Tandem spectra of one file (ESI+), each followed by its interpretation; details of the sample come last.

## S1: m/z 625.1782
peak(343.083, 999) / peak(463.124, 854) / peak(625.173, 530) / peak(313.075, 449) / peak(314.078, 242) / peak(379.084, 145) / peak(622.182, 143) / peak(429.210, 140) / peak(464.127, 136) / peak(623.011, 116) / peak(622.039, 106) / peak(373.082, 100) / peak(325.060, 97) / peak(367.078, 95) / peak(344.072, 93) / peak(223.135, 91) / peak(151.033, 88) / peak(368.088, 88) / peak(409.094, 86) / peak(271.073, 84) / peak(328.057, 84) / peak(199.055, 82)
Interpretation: The ion is C28H33O16+. Estimated probability 0.98. Elutes at 2.4 min.
Assigned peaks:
271.073: C19H11O2+
313.075: C10H17O11+
325.060: C7H17O14+
367.078: C20H15O7+
379.084: C14H19O12+
409.094: C15H21O13+
463.124: C22H23O11+ (C6H10O5 lost)
625.173: C28H33O16+ (precursor)

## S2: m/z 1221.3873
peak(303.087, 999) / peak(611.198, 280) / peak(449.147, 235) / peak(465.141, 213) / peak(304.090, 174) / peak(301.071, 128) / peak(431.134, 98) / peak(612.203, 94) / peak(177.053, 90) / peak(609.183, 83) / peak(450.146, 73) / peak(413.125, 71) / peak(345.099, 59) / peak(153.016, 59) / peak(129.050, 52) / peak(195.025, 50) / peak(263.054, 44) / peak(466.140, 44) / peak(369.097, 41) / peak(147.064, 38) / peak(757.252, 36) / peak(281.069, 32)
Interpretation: The ion is C56H69O30+. Estimated probability 1.00. Elutes at 2.7 min.
Structure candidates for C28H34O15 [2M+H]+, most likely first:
Hesperidin, COc1ccc(C2CC(=O)c3c(O)cc(OC4OC(COC5OC(C)C(O)C(O)C5O)C(O)C(O)C4O)cc3O2)cc1O (30%)
Neohesperidin, COc1ccc(C2CC(=O)c3c(O)cc(OC4OC(CO)C(O)C(O)C4OC4OC(C)C(O)C(O)C4O)cc3O2)cc1O (15%)
Clematin, COc1cc(C2CC(=O)c3c(O)cc(OC4OC(COC5OC(C)C(O)C(O)C5O)C(O)C(O)C4O)cc3O2)ccc1O (4%)
none of these (51%)
Assigned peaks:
177.053: C10H9O3+
263.054: C13H11O6+
301.071: C16H13O6+
303.087: C16H15O6+
369.097: C20H17O7+

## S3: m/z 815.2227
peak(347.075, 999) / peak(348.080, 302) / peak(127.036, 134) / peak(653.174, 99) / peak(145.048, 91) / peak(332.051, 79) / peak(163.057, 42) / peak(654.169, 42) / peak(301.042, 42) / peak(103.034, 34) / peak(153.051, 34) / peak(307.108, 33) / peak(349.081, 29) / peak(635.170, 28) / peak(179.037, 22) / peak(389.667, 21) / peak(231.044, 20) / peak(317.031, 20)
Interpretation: C35H43O22+; most likely C35H42O22 as [M+H]+. No structure assigned. Estimated probability 0.93. Elutes at 2.5 min.
Structure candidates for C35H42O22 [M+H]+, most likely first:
COc1cc(-c2oc3c(OC)c(O)cc(O)c3c(=O)c2OC2OC(COC(=O)CC(C)(O)CC(=O)OC3OC(CO)C(O)C(O)C3O)C(O)C(O)C2O)ccc1O (16%)
none of these (84%)
Assigned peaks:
145.048: C6H9O4+
301.042: C8H13O12+
347.075: C17H15O8+

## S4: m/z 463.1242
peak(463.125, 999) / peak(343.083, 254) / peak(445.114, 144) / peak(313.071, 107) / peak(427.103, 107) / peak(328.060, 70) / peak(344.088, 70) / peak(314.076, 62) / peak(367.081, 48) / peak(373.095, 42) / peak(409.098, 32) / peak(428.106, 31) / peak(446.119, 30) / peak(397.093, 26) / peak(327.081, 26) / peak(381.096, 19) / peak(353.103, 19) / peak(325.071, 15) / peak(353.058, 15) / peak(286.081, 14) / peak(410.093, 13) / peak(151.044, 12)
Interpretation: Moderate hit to Scoparin, COc1cc(-c2cc(=O)c3c(O)cc(O)c(C4OC(CO)C(O)C(O)C4O)c3o2)ccc1O; C22H22O11 as [M+H]+. The formula is firmer than the structure. Ambiguous: Isoscoparin (COc1cc(-c2cc(=O)c3c(O)c(C4OC(CO)C(O)C(O)C4O)c(O)cc3o2)ccc1O) fits too. (Phenylpropanoids and polyketides > Flavonoids). Elutes at 2.5 min.
Assigned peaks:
313.071: C17H13O6+ (C5H10O5 lost)
325.071: C18H13O6+ (C4H10O5 lost)
343.083: C18H15O7+ (C4H8O4 lost)
353.103: C20H17O6+ (C2H6O5 lost)
367.081: C20H15O7+ (C2H8O4 lost)
397.093: C21H17O8+ (CH6O3 lost)
427.103: C22H19O9+ (2 H2O lost)
445.114: C22H21O10+ (H2O lost)
463.125: C22H23O11+ (precursor)

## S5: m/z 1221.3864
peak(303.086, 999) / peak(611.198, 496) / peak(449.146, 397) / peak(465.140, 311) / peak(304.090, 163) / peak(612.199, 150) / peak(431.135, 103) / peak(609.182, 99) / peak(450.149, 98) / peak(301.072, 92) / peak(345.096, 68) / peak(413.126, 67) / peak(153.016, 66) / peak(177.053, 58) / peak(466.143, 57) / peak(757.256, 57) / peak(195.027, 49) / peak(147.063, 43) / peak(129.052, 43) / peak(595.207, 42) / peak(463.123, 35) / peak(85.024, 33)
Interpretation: The ion is C56H69O30+. Class: Flavonoids. Estimated probability 1.00. Elutes at 2.8 min.
Structure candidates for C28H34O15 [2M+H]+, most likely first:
Hesperidin, COc1ccc(C2CC(=O)c3c(O)cc(OC4OC(COC5OC(C)C(O)C(O)C5O)C(O)C(O)C4O)cc3O2)cc1O (30%)
Neohesperidin, COc1ccc(C2CC(=O)c3c(O)cc(OC4OC(CO)C(O)C(O)C4OC4OC(C)C(O)C(O)C4O)cc3O2)cc1O (15%)
Clematin, COc1cc(C2CC(=O)c3c(O)cc(OC4OC(COC5OC(C)C(O)C(O)C5O)C(O)C(O)C4O)cc3O2)ccc1O (4%)
none of these (51%)
Assigned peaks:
177.053: C10H9O3+
195.027: C9H7O5+
301.072: C16H13O6+
303.086: C16H15O6+
345.096: C18H17O7+
413.126: C15H25O13+

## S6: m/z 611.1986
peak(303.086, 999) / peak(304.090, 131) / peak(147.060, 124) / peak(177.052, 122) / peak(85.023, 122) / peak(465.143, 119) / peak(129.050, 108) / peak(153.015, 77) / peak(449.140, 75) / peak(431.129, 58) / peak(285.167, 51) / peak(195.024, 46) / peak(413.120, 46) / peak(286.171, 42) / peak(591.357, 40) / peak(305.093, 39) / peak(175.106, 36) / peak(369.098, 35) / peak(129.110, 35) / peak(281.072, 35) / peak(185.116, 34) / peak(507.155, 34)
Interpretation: Tentative: Hesperidin (C28H34O15, [M+H]+), c1cc(C2CC(=O)c3c(O)cc(OC4OC(COC5OC(C)C(O)C(O)C5O)C(O)C(O)C4O)cc3O2)cc(O)c1OC, or a close isomer. The isomer Neohesperidin (COc1ccc(C2CC(=O)c3c(O)cc(OC4OC(CO)C(O)C(O)C4OC4OC(C)C(O)C(O)C4O)cc3O2)cc1O) fits about as well. Belongs to Phenylpropanoids and polyketides / Flavonoids. Elutes at 2.2 min.
Assigned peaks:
177.052: C10H9O3+
303.086: C16H15O6+
413.120: C22H21O8+ (C6H14O7 lost)
431.129: C22H23O9+ (C6H12O6 lost)
449.140: C22H25O10+ (C6H10O5 lost)

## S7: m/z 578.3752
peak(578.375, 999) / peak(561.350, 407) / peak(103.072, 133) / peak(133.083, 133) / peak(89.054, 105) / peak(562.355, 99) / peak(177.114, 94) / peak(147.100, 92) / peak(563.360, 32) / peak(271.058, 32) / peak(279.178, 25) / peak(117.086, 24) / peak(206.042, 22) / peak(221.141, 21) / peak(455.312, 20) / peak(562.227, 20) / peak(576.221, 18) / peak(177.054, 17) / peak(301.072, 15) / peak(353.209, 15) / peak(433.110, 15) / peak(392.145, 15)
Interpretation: The ion is C25H56NO13+. Class: Organooxygen compounds. Estimated probability 0.98. Elutes at 2.8 min.
Assigned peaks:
147.100: C7H15O3+
177.054: C10H9O3+
206.042: C10H8NO4+
279.178: C13H27O6+
561.350: C25H53O13+ (NH3 lost)
578.375: C25H56NO13+ (precursor)

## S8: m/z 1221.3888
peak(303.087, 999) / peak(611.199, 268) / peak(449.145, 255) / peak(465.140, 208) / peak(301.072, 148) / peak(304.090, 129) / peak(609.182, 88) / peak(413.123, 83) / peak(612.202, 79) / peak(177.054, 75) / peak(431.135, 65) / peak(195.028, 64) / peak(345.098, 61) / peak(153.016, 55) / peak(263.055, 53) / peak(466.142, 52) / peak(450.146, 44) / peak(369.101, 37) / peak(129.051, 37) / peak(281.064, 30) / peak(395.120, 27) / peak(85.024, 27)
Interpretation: The ion is C56H69O30+. Class: Flavonoids. Estimated probability 1.00. Elutes at 2.7 min.
Structure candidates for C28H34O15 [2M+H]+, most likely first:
Hesperidin, COc1ccc(C2CC(=O)c3c(O)cc(OC4OC(COC5OC(C)C(O)C(O)C5O)C(O)C(O)C4O)cc3O2)cc1O (30%)
Neohesperidin, COc1ccc(C2CC(=O)c3c(O)cc(OC4OC(CO)C(O)C(O)C4OC4OC(C)C(O)C(O)C4O)cc3O2)cc1O (15%)
Clematin, COc1cc(C2CC(=O)c3c(O)cc(OC4OC(COC5OC(C)C(O)C(O)C5O)C(O)C(O)C4O)cc3O2)ccc1O (4%)
none of these (51%)
Assigned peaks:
153.016: C7H5O4+
177.054: C10H9O3+
195.028: C9H7O5+
263.055: C13H11O6+
301.072: C16H13O6+
303.087: C16H15O6+
413.123: C22H21O8+

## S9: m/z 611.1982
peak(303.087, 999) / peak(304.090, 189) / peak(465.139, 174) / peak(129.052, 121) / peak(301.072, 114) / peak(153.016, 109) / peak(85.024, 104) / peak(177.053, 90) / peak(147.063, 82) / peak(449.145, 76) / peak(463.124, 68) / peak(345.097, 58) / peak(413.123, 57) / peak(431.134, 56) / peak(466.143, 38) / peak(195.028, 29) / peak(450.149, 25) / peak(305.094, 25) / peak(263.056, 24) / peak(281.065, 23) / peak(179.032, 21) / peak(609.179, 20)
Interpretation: C28H34O15, [M+H]+: Hesperidin or an isomer (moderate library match). COc1ccc(C2CC(=O)c3c(O)cc(OC4OC(COC5OC(C)C(O)C(O)C5O)C(O)C(O)C4O)cc3O2)cc1O The isomer 7-[(2-O-alpha-L-Rhamnopyranosyl-beta-D-glucopyranosyl)oxy]-4',5-dihydroxy-3'-methoxyflavanone (COc1cc(C2CC(=O)c3c(O)cc(OC4OC(CO)C(O)C(O)C4OC4OC(C)C(O)C(O)C4O)cc3O2)ccc1O) fits about as well. Elutes at 2.7 min.
Assigned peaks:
177.053: C10H9O3+
179.032: C9H7O4+
195.028: C9H7O5+
263.056: C13H11O6+
303.087: C16H15O6+
345.097: C18H17O7+
413.123: C22H21O8+ (C6H14O7 lost)
431.134: C22H23O9+ (C6H12O6 lost)
449.145: C22H25O10+ (C6H10O5 lost)
465.139: C22H25O11+ (C6H10O4 lost)

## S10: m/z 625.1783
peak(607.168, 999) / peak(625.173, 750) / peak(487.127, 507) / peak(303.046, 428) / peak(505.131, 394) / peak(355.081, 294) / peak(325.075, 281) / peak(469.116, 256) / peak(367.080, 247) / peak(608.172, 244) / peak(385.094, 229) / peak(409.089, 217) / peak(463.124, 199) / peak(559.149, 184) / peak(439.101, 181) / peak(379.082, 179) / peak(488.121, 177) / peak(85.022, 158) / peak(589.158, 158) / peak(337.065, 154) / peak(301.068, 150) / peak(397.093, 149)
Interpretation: The ion is C28H33O16+. Estimated probability 0.99. Elutes at 1.9 min.
Assigned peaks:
301.068: C16H13O6+
303.046: C15H11O7+
325.075: C11H17O11+
355.081: C19H15O7+
367.080: C20H15O7+
379.082: C14H19O12+
463.124: C22H23O11+ (C6H10O5 lost)
469.116: C17H25O15+ (C11H8O lost)
487.127: C17H27O16+ (C11H6 lost)
505.131: C24H25O12+ (C4H8O4 lost)
589.158: C28H29O14+ (2 H2O lost)
607.168: C28H31O15+ (H2O lost)
625.173: C28H33O16+ (precursor)

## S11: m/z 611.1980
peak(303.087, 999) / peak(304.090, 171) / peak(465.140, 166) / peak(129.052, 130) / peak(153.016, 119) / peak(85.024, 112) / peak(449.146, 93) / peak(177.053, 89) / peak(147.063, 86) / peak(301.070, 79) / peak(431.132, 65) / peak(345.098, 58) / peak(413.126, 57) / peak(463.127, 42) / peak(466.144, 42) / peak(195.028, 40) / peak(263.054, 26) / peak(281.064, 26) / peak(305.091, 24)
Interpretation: C28H34O15, seen as [M+H]+. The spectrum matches Hesperidin, C1(Oc2cc(O)c3c(c2)OC(c2ccc(OC)c(O)c2)CC3=O)OC(COC2OC(C)C(O)C(O)C2O)C(O)C(O)C1O (MSI level 2). The spectrum does not separate it from 7-[(2-O-alpha-L-Rhamnopyranosyl-beta-D-glucopyranosyl)oxy]-4',5-dihydroxy-3'-methoxyflavanone (COc1cc(C2CC(=O)c3c(O)cc(OC4OC(CO)C(O)C(O)C4OC4OC(C)C(O)C(O)C4O)cc3O2)ccc1O). Belongs to Phenylpropanoids and polyketides > Flavonoids. Elutes at 2.6 min.
Assigned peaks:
153.016: C7H5O4+
177.053: C10H9O3+
195.028: C9H7O5+
263.054: C13H11O6+
303.087: C16H15O6+
345.098: C18H17O7+
413.126: C15H25O13+ (C13H10O2 lost)
431.132: C22H23O9+ (C6H12O6 lost)
465.140: C22H25O11+ (C6H10O4 lost)

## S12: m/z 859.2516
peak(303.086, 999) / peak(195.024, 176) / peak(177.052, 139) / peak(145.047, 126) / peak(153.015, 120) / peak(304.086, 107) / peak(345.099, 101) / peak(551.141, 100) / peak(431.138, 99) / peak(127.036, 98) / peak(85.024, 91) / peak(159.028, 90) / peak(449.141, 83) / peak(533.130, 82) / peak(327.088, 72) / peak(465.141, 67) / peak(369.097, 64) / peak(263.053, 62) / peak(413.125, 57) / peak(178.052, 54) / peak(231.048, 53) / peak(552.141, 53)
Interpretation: C37H47O23+; most likely C37H46O23 as [M+H]+. No structure assigned. Class: Flavonoids. Estimated probability 0.90. Elutes at 2.5 min.
Assigned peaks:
159.028: C6H7O5+
177.052: C10H9O3+
231.048: C9H11O7+
263.053: C13H11O6+
303.086: C16H15O6+
327.088: C11H19O11+
345.099: C11H21O12+
369.097: C20H17O7+
449.141: C22H25O10+

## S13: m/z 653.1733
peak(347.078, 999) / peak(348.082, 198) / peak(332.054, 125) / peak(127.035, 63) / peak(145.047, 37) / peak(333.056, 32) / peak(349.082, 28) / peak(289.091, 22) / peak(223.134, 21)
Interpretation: The ion is C29H33O17+. Estimated probability 1.00. Elutes at 2.9 min.

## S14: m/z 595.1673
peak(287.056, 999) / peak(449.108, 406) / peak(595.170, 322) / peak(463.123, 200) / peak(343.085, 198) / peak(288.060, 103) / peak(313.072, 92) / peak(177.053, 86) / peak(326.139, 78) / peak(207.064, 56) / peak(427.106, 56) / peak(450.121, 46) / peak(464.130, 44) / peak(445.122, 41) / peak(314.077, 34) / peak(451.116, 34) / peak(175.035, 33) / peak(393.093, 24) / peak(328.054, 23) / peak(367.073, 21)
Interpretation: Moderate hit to kaempferol-3-O-rutinoside, CC1OC(OCC2OC(Oc3c(-c4ccc(O)cc4)oc4cc(O)cc(O)c4c3=O)C(O)C(O)C2O)C(O)C(O)C1O; C27H30O15 as [M+H]+. The formula is firmer than the structure. Compound class: Phenylpropanoids and polyketides / Flavonoids. Elutes at 2.3 min.
Assigned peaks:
287.056: C15H11O6+
449.108: C21H21O11+ (C6H10O4 lost)
463.123: C22H23O11+ (C5H8O4 lost)
595.170: C27H31O15+ (precursor)

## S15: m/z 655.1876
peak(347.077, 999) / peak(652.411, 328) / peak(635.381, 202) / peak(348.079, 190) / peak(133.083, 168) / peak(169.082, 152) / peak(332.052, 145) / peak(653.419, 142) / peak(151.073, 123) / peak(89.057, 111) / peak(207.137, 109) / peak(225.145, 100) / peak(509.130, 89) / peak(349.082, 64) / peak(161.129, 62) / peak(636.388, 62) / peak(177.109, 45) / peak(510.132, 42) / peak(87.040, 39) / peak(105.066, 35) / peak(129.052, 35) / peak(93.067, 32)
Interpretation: The ion is C29H35O17+. Class: Flavonoids. Estimated probability 1.00. Elutes at 2.6 min.
Assigned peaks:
151.073: C9H11O2+
207.137: C13H19O2+
347.077: C17H15O8+
509.130: C23H25O13+ (C6H10O4 lost)

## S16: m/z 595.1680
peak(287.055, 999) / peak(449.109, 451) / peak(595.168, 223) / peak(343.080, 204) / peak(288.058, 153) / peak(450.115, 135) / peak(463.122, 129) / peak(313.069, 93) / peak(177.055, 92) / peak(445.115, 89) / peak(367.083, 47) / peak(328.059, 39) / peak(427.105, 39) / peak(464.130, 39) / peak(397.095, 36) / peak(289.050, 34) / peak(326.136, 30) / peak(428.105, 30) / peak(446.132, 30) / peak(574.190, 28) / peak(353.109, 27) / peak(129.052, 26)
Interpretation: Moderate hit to kaempferol-3-O-rutinoside, CC1OC(OCC2OC(Oc3c(-c4ccc(O)cc4)oc4cc(O)cc(O)c4c3=O)C(O)C(O)C2O)C(O)C(O)C1O; C27H30O15 as [M+H]+. The formula is firmer than the structure. The spectrum does not separate it from Luteolin 7-rutinoside (CC1OC(OCC2OC(Oc3cc(O)c4c(=O)cc(-c5ccc(O)c(O)c5)oc4c3)C(O)C(O)C2O)C(O)C(O)C1O). Elutes at 2.3 min.
Assigned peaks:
287.055: C15H11O6+
449.109: C21H21O11+ (C6H10O4 lost)
463.122: C22H23O11+ (C5H8O4 lost)
595.168: C27H31O15+ (precursor)

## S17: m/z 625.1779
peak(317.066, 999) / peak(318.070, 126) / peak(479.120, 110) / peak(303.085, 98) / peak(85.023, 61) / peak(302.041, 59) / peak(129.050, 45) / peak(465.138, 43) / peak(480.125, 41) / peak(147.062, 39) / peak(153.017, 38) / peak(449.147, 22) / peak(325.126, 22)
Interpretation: The ion is C28H33O16+. Class: Flavonoids. Estimated probability 1.00. Elutes at 2.6 min.
Assigned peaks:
303.085: C16H15O6+
317.066: C16H13O7+
465.138: C22H25O11+ (C6H8O5 lost)
479.120: C22H23O12+ (C6H10O4 lost)

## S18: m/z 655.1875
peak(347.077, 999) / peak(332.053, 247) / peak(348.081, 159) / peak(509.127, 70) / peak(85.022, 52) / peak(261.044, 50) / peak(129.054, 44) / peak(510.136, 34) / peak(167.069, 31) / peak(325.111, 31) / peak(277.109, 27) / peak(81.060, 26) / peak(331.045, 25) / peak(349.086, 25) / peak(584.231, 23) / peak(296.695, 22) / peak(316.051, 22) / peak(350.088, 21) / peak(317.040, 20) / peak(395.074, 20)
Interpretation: The ion is C29H35O17+. Estimated probability 1.00. Elutes at 2.7 min.
Assigned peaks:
129.054: C6H9O3+
261.044: C6H13O11+
347.077: C17H15O8+
509.127: C23H25O13+ (C6H10O4 lost)

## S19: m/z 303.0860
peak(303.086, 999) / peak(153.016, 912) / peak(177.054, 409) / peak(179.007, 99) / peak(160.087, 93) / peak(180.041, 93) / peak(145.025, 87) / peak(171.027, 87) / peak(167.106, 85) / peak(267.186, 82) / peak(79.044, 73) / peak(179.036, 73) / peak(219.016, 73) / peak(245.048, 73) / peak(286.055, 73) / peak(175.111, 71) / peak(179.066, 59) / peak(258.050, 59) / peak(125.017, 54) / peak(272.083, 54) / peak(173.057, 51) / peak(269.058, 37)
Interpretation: C16H15O6+; most likely C16H14O6 as [M+H]+. No structure assigned. Estimated probability 0.91. Elutes at 2.7 min.
Structure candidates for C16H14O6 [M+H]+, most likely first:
COc1cc(C2CC(=O)c3c(O)cc(O)cc3O2)ccc1O (8%)
homoeriodictyol chalcone, COc1cc(C=CC(=O)c2c(O)cc(O)cc2O)ccc1O (7%)
none of these (85%)
Assigned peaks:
153.016: C7H5O4+ (C9H10O2 lost)
171.027: C7H7O5+ (C9H8O lost)
177.054: C10H9O3+ (C6H6O3 lost)
303.086: C16H15O6+ (precursor)

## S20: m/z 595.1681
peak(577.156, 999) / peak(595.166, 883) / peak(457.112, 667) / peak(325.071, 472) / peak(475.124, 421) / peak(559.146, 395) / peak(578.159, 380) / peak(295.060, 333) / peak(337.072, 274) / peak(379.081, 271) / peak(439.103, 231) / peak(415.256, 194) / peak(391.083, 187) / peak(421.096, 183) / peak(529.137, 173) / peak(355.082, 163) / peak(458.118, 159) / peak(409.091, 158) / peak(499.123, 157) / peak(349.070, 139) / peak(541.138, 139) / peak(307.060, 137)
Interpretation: Vicenin 2, C27H30O15, [M+H]+, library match (level 2). SMILES O=c1cc(-c2ccc(O)cc2)oc2c(C3OC(CO)C(O)C(O)C3O)c(O)c(C3OC(CO)C(O)C(O)C3O)c(O)c12. Elutes at 1.8 min.
Assigned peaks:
295.060: C17H11O5+
307.060: C18H11O5+
325.071: C18H13O6+
355.082: C19H15O7+
391.083: C15H19O12+
421.096: C16H21O13+ (C11H10O2 lost)
439.103: C16H23O14+ (C11H8O lost)
457.112: C23H21O10+ (C4H10O5 lost)
475.124: C23H23O11+ (C4H8O4 lost)
499.123: C25H23O11+ (C2H8O4 lost)
529.137: C26H25O12+ (CH6O3 lost)
559.146: C27H27O13+ (2 H2O lost)
577.156: C27H29O14+ (H2O lost)
595.166: C27H31O15+ (precursor)

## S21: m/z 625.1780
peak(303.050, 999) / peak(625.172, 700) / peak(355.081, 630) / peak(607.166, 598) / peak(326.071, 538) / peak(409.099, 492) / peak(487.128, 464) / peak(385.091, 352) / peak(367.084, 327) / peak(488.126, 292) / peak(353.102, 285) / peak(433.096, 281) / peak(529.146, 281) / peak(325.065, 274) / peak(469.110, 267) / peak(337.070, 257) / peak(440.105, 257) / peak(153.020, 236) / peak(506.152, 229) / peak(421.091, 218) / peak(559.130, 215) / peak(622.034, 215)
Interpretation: The ion is C28H33O16+. Estimated probability 0.98. Elutes at 1.9 min.
Assigned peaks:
303.050: C15H11O7+
337.070: C19H13O6+
353.102: C20H17O6+
355.081: C19H15O7+
367.084: C13H19O12+
385.091: C20H17O8+
409.099: C15H21O13+
433.096: C17H21O13+ (C11H12O3 lost)
487.128: C17H27O16+ (C11H6 lost)
559.130: C23H27O16+ (C5H6 lost)
607.166: C28H31O15+ (H2O lost)
625.172: C28H33O16+ (precursor)

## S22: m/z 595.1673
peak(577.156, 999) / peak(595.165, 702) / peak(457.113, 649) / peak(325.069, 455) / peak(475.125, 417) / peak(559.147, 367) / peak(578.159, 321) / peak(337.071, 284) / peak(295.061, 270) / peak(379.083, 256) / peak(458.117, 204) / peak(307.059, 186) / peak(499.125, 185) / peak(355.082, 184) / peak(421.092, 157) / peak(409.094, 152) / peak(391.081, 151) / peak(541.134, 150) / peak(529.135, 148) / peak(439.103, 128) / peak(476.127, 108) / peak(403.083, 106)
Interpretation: C27H30O15, seen as [M+H]+. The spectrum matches Vicenin 2, O=c1cc(-c2ccc(O)cc2)oc2c(C3OC(CO)C(O)C(O)C3O)c(O)c(C3OC(CO)C(O)C(O)C3O)c(O)c12 (MSI level 2). Elutes at 1.8 min.
Assigned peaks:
295.061: C17H11O5+
307.059: C18H11O5+
325.069: C18H13O6+
337.071: C19H13O6+
355.082: C19H15O7+
379.083: C14H19O12+
403.083: C16H19O12+ (C11H12O3 lost)
409.094: C15H21O13+ (C12H10O2 lost)
439.103: C16H23O14+ (C11H8O lost)
475.125: C23H23O11+ (C4H8O4 lost)
499.125: C25H23O11+ (C2H8O4 lost)
529.135: C26H25O12+ (CH6O3 lost)
541.134: C27H25O12+ (3 H2O lost)
559.147: C27H27O13+ (2 H2O lost)
577.156: C27H29O14+ (H2O lost)
595.165: C27H31O15+ (precursor)

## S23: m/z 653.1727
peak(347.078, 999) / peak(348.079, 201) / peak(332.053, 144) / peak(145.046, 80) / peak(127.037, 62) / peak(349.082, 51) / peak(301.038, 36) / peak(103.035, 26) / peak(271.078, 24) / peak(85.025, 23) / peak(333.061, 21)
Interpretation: The ion is C29H33O17+. Estimated probability 1.00. Elutes at 2.9 min.

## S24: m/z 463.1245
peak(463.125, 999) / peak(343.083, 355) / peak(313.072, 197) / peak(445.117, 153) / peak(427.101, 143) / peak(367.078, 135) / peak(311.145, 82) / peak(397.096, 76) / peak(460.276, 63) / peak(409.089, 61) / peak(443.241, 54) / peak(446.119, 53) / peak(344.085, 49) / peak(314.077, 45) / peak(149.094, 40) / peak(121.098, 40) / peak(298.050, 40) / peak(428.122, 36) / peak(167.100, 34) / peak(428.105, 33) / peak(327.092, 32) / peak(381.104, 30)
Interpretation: The ion is C22H23O11+. Class: Flavonoids. Estimated probability 1.00. Elutes at 2.4 min.
Assigned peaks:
343.083: C18H15O7+ (C4H8O4 lost)
367.078: C20H15O7+ (C2H8O4 lost)
409.089: C22H17O8+ (3 H2O lost)
427.101: C22H19O9+ (2 H2O lost)
463.125: C22H23O11+ (precursor)

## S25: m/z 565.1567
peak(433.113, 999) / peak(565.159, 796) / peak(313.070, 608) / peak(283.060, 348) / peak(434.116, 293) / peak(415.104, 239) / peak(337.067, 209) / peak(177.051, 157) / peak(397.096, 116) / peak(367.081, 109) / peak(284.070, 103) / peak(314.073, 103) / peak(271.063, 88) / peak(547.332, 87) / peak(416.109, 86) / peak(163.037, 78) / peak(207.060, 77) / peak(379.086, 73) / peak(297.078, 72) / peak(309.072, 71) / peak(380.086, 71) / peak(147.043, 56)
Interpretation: [M+H]+ of C26H28O14; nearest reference O=c1c(-c2ccc(O)cc2)coc2c(C3OC(CO)C(O)C(OC4OCC(O)C(O)C4O)C3O)c(O)cc(O)c12, or a close isomer. (Phenylpropanoids and polyketides / Isoflavonoids). Elutes at 2.0 min.
Assigned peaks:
271.063: C8H15O10+
283.060: C16H11O5+
309.072: C18H13O5+
313.070: C17H13O6+
337.067: C19H13O6+
367.081: C20H15O7+ (C6H14O7 lost)
397.096: C14H21O13+ (C12H8O lost)
433.113: C21H21O10+ (C5H8O4 lost)
565.159: C26H29O14+ (precursor)

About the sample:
Sample origin: Citrus sinensis
Mass spectrometer: maXis 4G
This injection: extract: ethanol (100%); material: leaf
Study: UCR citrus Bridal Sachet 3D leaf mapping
